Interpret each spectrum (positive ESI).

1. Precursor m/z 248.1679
231.141=100 [C12H23O2S+ loss of NH3]
171.137=21 [C10H19O2+ loss of C2H7NS]
153.127=95 [C10H17O+ loss of C2H9NOS]
143.089=7 [C8H15S+]
135.117=75 [C10H15+]
111.116=7 [C8H15+]
109.101=8 [C8H13+]
107.086=14 [C8H11+]
97.065=19 [C6H9O+]
95.085=14 [C7H11+]
93.070=15 [C7H9+]
81.070=10 [C6H9+]
69.070=32 [C5H9+]
61.011=20 [C2H5S+]
Annotation: Ion formula C12H26NO2S+; adduct and structure open. RT 250 s.

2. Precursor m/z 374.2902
374.285=22
370.369=6
356.271=8
349.038=5
260.183=5
201.149=28 [C11H21O3+]
173.117=23 [C9H17O3+]
160.133=12 [C8H18NO2+]
155.107=10 [C9H15O2+]
126.135=6
109.101=12 [C8H13+]
84.081=6 [C5H10N+]
81.070=7 [C6H9+]
60.045=100 [C2H6NO+]
Annotation: Ion formula C20H40NO5+; adduct and structure open. RT 280 s.

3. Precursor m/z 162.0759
162.076=34 [C6H12NO4+ precursor]
144.065=14 [C6H10NO3+ loss of H2O]
139.982=4
126.055=12 [C6H8NO2+ loss of 2 H2O]
120.089=5
114.055=5 [C5H8NO2+ loss of CH4O2]
98.060=11 [C5H8NO+ loss of CH2O2 + H2O]
96.044=39 [C5H6NO+ loss of CH6O3]
85.029=9 [C4H5O2+ loss of C2H7NO2]
84.044=14 [C4H6NO+ loss of C2H6O3]
72.045=100 [C3H6NO+ loss of C3H6O3]
71.020=4
70.065=5 [C4H8N+ loss of C2H4O4]
60.045=6 [C2H6NO+]
Annotation: Ion formula C6H12NO4+; adduct and structure open. Class: Organooxygen compounds. RT 244 s.

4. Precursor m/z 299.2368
299.237=68 [C21H31O+ precursor]
281.226=43 [C21H29+ loss of H2O]
253.195=100 [C19H25+ loss of C2H6O]
211.148=23 [C16H19+ loss of C5H12O]
197.132=24 [C15H17+]
171.117=16 [C13H15+]
159.117=24 [C12H15+]
147.117=18 [C11H15+]
145.101=23 [C11H13+]
119.085=18 [C9H11+]
107.086=27 [C8H11+]
105.070=19 [C8H9+]
95.085=19 [C7H11+]
81.070=16 [C6H9+]
Annotation: Ion formula C21H31O+; adduct and structure open. RT 246 s.

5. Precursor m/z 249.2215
249.221=73 [C17H29O+ precursor]
232.145=17
231.211=27 [C17H27+ loss of H2O]
149.132=48 [C11H17+]
135.117=100 [C10H15+]
121.101=53 [C9H13+]
109.101=39 [C8H13+]
107.085=26 [C8H11+]
95.085=68 [C7H11+]
93.070=33 [C7H9+]
83.086=16 [C6H11+]
81.070=53 [C6H9+]
69.070=19 [C5H9+]
67.055=52 [C5H7+]
Annotation: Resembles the [M+H-H2O]+ spectrum of FA 16:1 (m/z 237.2213); the precursor differs by +C. That gives C17H29O+. Treat the relationship as a lead only. RT 249 s.

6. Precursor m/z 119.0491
119.049=57 [C8H7O+ precursor]
117.070=6
109.065=53
91.054=100 [C7H7+ loss of CO]
65.039=9 [C5H5+ loss of C3H2O]
Annotation: Ion formula C8H7O+; adduct and structure open. RT 269 s.

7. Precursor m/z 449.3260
449.323=12 [C27H45O5+ precursor]
431.315=21 [C27H43O4+ loss of H2O]
373.274=6 [C24H37O3+ loss of C3H8O2]
289.217=14 [C19H29O2+]
271.206=100 [C19H27O+]
253.195=48
211.148=6 [C16H19+]
185.132=4 [C14H17+]
171.117=5 [C13H15+]
147.117=5 [C11H15+]
145.102=4 [C11H13+]
121.101=4 [C9H13+]
113.060=4
85.065=8 [C5H9O+]
Annotation: Ion formula C27H45O5+; adduct and structure open. Class: Steroids and steroid derivatives. RT 273 s.

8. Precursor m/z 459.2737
441.260=24
423.252=16 [C27H35O4+ loss of 2 H2O]
271.206=100 [C19H27O+]
267.174=21 [C19H23O+]
253.195=66 [C19H25+]
173.132=13 [C13H17+]
161.132=16 [C12H17+]
147.117=18 [C11H15+]
145.101=13 [C11H13+]
131.086=13 [C10H11+]
121.101=13 [C9H13+]
107.085=15 [C8H11+]
95.085=17 [C7H11+]
81.070=14 [C6H9+]
Annotation: Ion formula C27H39O6+; adduct and structure open. RT 251 s.

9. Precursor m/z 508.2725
508.272=41 [C27H42NO6S+ precursor]
428.316=12 [C27H42NO3+ loss of SO3]
410.305=100 [C27H40NO2+ loss of H2O4S]
Annotation: Likely formula C27H41NO6S ([M+H]+, ion C27H42NO6S+). Class: Steroids and steroid derivatives. RT 241 s.

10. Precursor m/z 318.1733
318.173=24 [C15H28NO4S+ precursor]
300.291=5
282.279=6
272.167=25 [C14H26NO2S+ loss of CH2O2]
270.194=3
258.152=100 [C13H24NO2S+ loss of C2H4O2]
219.218=3
212.147=28 [C12H22NS+]
114.055=4 [C5H8NO2+]
109.101=3
98.913=3
95.085=4
81.070=4 [C6H9+]
60.045=5 [C2H6NO+]
Annotation: Likely formula C15H27NO4S ([M+H]+, ion C15H28NO4S+). Class: Carboxylic acids and derivatives. RT 274 s.

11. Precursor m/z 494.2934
494.293=60 [C27H44NO5S+ precursor]
414.336=36 [C27H44NO2+ loss of SO3]
396.325=100 [C27H42NO+ loss of H2O4S]
246.945=4
121.154=4
81.015=3
53.041=3
Annotation: Ion formula C27H44NO5S+; adduct and structure open. RT 225 s.

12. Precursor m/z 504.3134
504.314=100 [C29H46NO4S+ precursor]
379.299=59 [C27H39O+]
253.195=24 [C19H25+]
241.195=20 [C18H25+]
227.180=18 [C17H23+]
213.164=23 [C16H21+]
199.148=19 [C15H19+]
159.117=37 [C12H15+]
145.101=46 [C11H13+]
126.022=69 [C2H8NO3S+]
109.101=17 [C8H13+]
107.086=19 [C8H11+]
97.101=20
95.086=17 [C7H11+]
Annotation: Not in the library, but it fragments like FA 22:6 amide of taurine offset by +68.0626 = +C5H8. That gives C29H45NO4S ([M+H]+). Treat the relationship as a lead only. RT 282 s.

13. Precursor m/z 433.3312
433.333=48 [C27H45O4+ precursor]
415.321=100 [C27H43O3+ loss of H2O]
397.309=29 [C27H41O2+ loss of 2 H2O]
271.206=19
213.164=14
147.117=17 [C11H15+]
133.101=22 [C10H13+]
121.101=18 [C9H13+]
119.085=23 [C9H11+]
109.101=19 [C8H13+]
107.086=23 [C8H11+]
101.059=16
95.086=19 [C7H11+]
81.070=15 [C6H9+]
Annotation: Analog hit: Deoxycholic acid | CC(CCC(=O)O)C1CCC2C3CCC4CC(O)CCC4(C)C3CC(O)C12C | [M+H-H2O]+ | delta +58.0419 | +C3H6O. That gives C27H45O4+. The formula is firmer than the structure. RT 270 s.

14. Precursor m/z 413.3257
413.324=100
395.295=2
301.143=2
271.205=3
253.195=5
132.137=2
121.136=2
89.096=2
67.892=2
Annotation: No annotation. RT 236 s.

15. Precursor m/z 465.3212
465.320=20 [C27H45O6+ precursor]
447.308=27
429.298=28
411.289=19 [C27H39O3+ loss of 3 H2O]
305.211=17 [C19H29O3+]
289.216=53 [C19H29O2+]
287.199=35
271.206=100 [C19H27O+]
269.189=31
253.195=41 [C19H25+]
147.117=17 [C11H15+]
111.044=17 [C6H7O2+]
85.065=19 [C5H9O+]
83.049=19 [C5H7O+]
Annotation: Likely formula C27H44O6 ([M+H]+, ion C27H45O6+). RT 248 s.

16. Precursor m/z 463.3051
463.308=7 [C27H43O6+ precursor]
289.216=15 [C19H29O2+]
287.201=4 [C19H27O2+]
271.205=100 [C19H27O+]
253.195=45 [C19H25+]
211.149=5 [C16H19+]
185.132=2
173.132=3
171.117=5 [C13H15+]
159.116=3
147.117=4 [C11H15+]
121.101=3
Annotation: Ion formula C27H43O6+; adduct and structure open. RT 225 s.

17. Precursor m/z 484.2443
360.163=4
359.160=100 [C19H23N2O5+]
331.165=25 [C18H23N2O4+]
299.140=4
271.144=11 [C16H19N2O2+]
261.982=4
180.102=4
152.071=5 [C8H10NO2+]
142.011=3
126.092=6 [C7H12NO+]
83.928=3
83.086=7 [C6H11+]
Annotation: Ion formula C26H34N3O6+; adduct and structure open. RT 246 s.

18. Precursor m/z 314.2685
314.269=25 [C18H36NO3+ precursor]
296.258=8 [C18H34NO2+ loss of H2O]
268.263=100 [C17H34NO+ loss of CH2O2]
250.253=17 [C17H32N+ loss of CH2O2 + H2O]
128.143=3
109.101=7 [C8H13+]
95.085=18 [C7H11+]
93.070=5 [C7H9+]
85.029=5 [C4H5O2+]
83.086=4
81.070=12 [C6H9+]
69.070=4 [C5H9+]
67.055=9 [C5H7+]
56.050=4 [C3H6N+]
Annotation: Ion formula C18H36NO3+; adduct and structure open. RT 274 s.

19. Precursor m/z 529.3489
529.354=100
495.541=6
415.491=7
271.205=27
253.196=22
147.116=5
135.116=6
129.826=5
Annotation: Unassigned. RT 282 s.

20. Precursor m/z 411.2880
411.290=100 [C27H39O3+ precursor]
393.279=38 [C27H37O2+ loss of H2O]
299.201=10 [C20H27O2+]
251.180=10 [C19H23+]
213.163=12 [C16H21+]
183.117=10 [C14H15+]
161.133=11 [C12H17+]
159.117=15 [C12H15+]
157.101=10 [C12H13+]
147.117=11 [C11H15+]
145.101=14 [C11H13+]
107.086=15 [C8H11+]
105.070=11 [C8H9+]
95.086=18 [C7H11+]
Annotation: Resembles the [M+H-H2O]+ spectrum of Iloprost (CC#CCC(C)C(O)C=CC1C(O)CC2CC(=CCCCC(=O)O)CC21, m/z 343.2268); the precursor differs by +C5H8. That gives C27H39O3+. The link is tentative. RT 279 s.

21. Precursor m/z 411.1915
393.279=6
305.150=9 [C16H21N2O4+]
304.141=6
291.171=21 [C16H23N2O3+]
287.139=9 [C16H19N2O3+]
286.133=5
286.107=23 [C16H16NO4+]
273.160=20 [C16H21N2O2+]
244.119=5
183.117=4 [C14H15+]
166.086=100 [C9H12NO2+]
159.117=4 [C12H15+]
148.075=27 [C9H10NO+]
121.028=15 [C7H5O2+]
Annotation: Likely formula C23H26N2O5 ([M+H]+, ion C23H27N2O5+). RT 256 s.

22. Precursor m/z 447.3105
447.316=20
429.298=7
289.216=26 [C19H29O2+]
287.201=5 [C19H27O2+]
271.206=100 [C19H27O+]
253.195=57 [C19H25+]
197.132=6 [C15H17+]
173.132=8 [C13H17+]
171.117=8 [C13H15+]
147.117=12 [C11H15+]
145.101=7 [C11H13+]
105.070=5 [C8H9+]
95.086=6 [C7H11+]
81.034=5 [C5H5O+]
Annotation: Ion formula C27H43O5+; adduct and structure open. Class: Steroids and steroid derivatives. RT 248 s.

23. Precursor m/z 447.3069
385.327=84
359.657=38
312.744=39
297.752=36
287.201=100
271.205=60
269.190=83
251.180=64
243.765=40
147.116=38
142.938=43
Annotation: Unassigned. RT 224 s.

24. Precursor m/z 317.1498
317.150=10 [C17H21N2O4+ precursor]
299.139=3
285.123=100 [C16H17N2O3+ loss of CH4O]
257.128=90 [C15H17N2O2+ loss of C2H4O2]
243.113=21 [C14H15N2O2+ loss of C3H6O2]
242.104=3
240.102=4
239.117=3
229.134=15 [C14H17N2O+ loss of C3H4O3]
229.097=3
214.123=4
212.107=6 [C14H14NO+]
148.039=3
138.091=3
Annotation: Likely formula C17H20N2O4 ([M+H]+, ion C17H21N2O4+). RT 249 s.

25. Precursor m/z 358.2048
358.206=7 [C18H32NO4S+ precursor]
341.178=14 [C18H29O4S+ loss of NH3]
227.143=11 [C16H19O+]
169.068=7 [C9H13OS+]
147.080=14 [C10H11O+]
133.101=9 [C10H13+]
131.085=9 [C10H11+]
121.101=8 [C9H13+]
121.028=85 [C7H5O2+]
119.085=9 [C9H11+]
107.085=8 [C8H11+]
94.029=100 [C5H4NO+]
93.070=8 [C7H9+]
81.070=10 [C6H9+]
Annotation: Best ion formula, uncertain: C18H32NO4S+. RT 249 s.

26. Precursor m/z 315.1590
297.185=15
297.148=21 [C19H21O3+ loss of H2O]
287.200=27
269.189=39
269.153=100 [C18H21O2+ loss of CH2O2]
259.206=28
255.065=17
251.179=15
251.143=22 [C18H19O+ loss of CH2O2 + H2O]
241.195=17
241.159=32 [C17H21O+ loss of C2H2O3]
225.164=11 [C17H21+ loss of C2H2O4]
223.148=21 [C17H19+ loss of C2H4O4]
183.117=15 [C14H15+]
Annotation: Ion formula C19H23O4+; adduct and structure open. RT 226 s.
Candidates, with the chance of each: Gibberellin A4, C=C1CC23CC1CCC2C12CCC(O)C(C)(C(=O)O1)C2C3C(=O)O as [M+H-H2O]+, p=0.08; 2,3-Didehydro-gibberellin A9, C=C1CC23CC1CCC2C12CC=CC(C)(C(=O)O1)C2C3C(=O)O as [M+H]+, p=0.04; something else, p=0.88

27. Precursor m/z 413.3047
413.306=100 [C27H41O3+ precursor]
395.294=55
271.207=31 [C19H27O+]
205.122=29 [C13H17O2+]
201.163=33 [C15H21+]
159.117=31 [C12H15+]
147.117=27 [C11H15+]
135.117=39 [C10H15+]
121.101=44 [C9H13+]
119.086=34 [C9H11+]
109.101=37 [C8H13+]
107.086=26 [C8H11+]
95.085=36 [C7H11+]
81.070=28 [C6H9+]
Annotation: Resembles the [M+H-2H2O]+ spectrum of Obeticholic acid (CCC1C(O)C2C3CCC(C(C)CCC(=O)O)C3(C)CCC2C2(C)CCC(O)CC12, m/z 385.3101); the precursor differs by +CO. Ion formula C27H41O3+. The link is tentative. RT 289 s.

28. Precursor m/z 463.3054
463.303=15 [C27H43O6+ precursor]
289.217=10 [C19H29O2+]
287.201=5 [C19H27O2+]
271.206=100 [C19H27O+]
269.191=5 [C19H25O+]
253.195=54 [C19H25+]
211.148=5 [C16H19+]
173.132=4 [C13H17+]
171.117=7 [C13H15+]
159.117=4 [C12H15+]
147.117=5 [C11H15+]
121.101=5 [C9H13+]
99.044=4 [C5H7O2+]
95.086=4 [C7H11+]
Annotation: Ion formula C27H43O6+; adduct and structure open. RT 271 s.

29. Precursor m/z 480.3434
480.344=100 [C26H46N3O5+ precursor]
434.337=18 [C25H44N3O3+ loss of CH2O2]
306.214=3
288.203=5
287.200=3
270.193=5
156.077=37 [C6H10N3O2+]
112.087=7 [C5H10N3+]
110.071=86 [C5H8N3+]
109.101=2
95.086=4 [C7H11+]
95.061=10 [C5H7N2+]
83.060=5 [C4H7N2+]
81.070=4 [C6H9+]
Annotation: Likely formula C26H45N3O5 ([M+H]+, ion C26H46N3O5+). RT 286 s.
Candidates for C26H45N3O5 [M+H]+, with the chance of each: O=C(O)CCCCCCCCCCCCCCCCCCC(=O)NC(Cc1cnc[nH]1)C(=O)O (in silico), p=0.23; something else, p=0.77

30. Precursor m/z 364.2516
364.249=30 [C18H38NO4S+ precursor]
347.226=29 [C18H35O4S+ loss of NH3]
269.211=100 [C16H29O3+ loss of C2H9NOS]
251.201=66 [C16H27O2+]
233.190=17 [C16H25O+]
223.206=30 [C15H27O+]
205.195=21 [C15H25+]
191.179=48 [C14H23+]
155.143=32 [C10H19O+]
135.117=24 [C10H15+]
121.101=23 [C9H13+]
107.086=17 [C8H11+]
95.086=31 [C7H11+]
81.070=25 [C6H9+]
Annotation: Precursor ion composition C18H38NO4S+; no structure assigned. RT 262 s.

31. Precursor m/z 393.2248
393.225=100 [C20H34NaO6+ precursor]
375.214=14 [C20H32NaO5+ loss of H2O]
357.203=27
269.840=1
247.000=1
209.115=2 [C10H18NaO3+]
207.099=8 [C10H16NaO3+]
139.036=1 [C5H8NaO3+]
117.004=1
83.085=1
81.070=1 [C6H9+]
77.972=1
55.946=1
Annotation: Likely formula C20H34O6 ([M+Na]+, ion C20H34NaO6+). Class: Fatty Acyls. RT 252 s.

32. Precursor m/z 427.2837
427.284=93 [C27H39O4+ precursor]
409.274=25 [C27H37O3+ loss of H2O]
281.226=27 [C21H29+]
255.211=36 [C19H27+]
253.195=100 [C19H25+]
251.179=20 [C19H23+]
171.117=20 [C13H15+]
161.132=43 [C12H17+]
159.116=23 [C12H15+]
157.101=23 [C12H13+]
147.116=29 [C11H15+]
145.101=26 [C11H13+]
93.070=20 [C7H9+]
81.070=41 [C6H9+]
Annotation: Ion formula C27H39O4+; adduct and structure open. Class: Steroids and steroid derivatives. RT 228 s.

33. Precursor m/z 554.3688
357.279=6 [C24H37O2+]
162.076=100 [C6H12NO4+]
144.065=24 [C6H10NO3+]
127.039=2
126.055=19 [C6H8NO2+]
114.055=3
98.060=7 [C5H8NO+]
96.044=31 [C5H6NO+]
85.028=3
84.044=5 [C4H6NO+]
80.050=3
72.045=33 [C3H6NO+]
69.034=2
Annotation: Likely formula C30H51NO8 ([M+H]+, ion C30H52NO8+). Class: Steroids and steroid derivatives. RT 242 s.

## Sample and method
Source given for the study: environmental samples
Acquired on: Q Exactive
Preparation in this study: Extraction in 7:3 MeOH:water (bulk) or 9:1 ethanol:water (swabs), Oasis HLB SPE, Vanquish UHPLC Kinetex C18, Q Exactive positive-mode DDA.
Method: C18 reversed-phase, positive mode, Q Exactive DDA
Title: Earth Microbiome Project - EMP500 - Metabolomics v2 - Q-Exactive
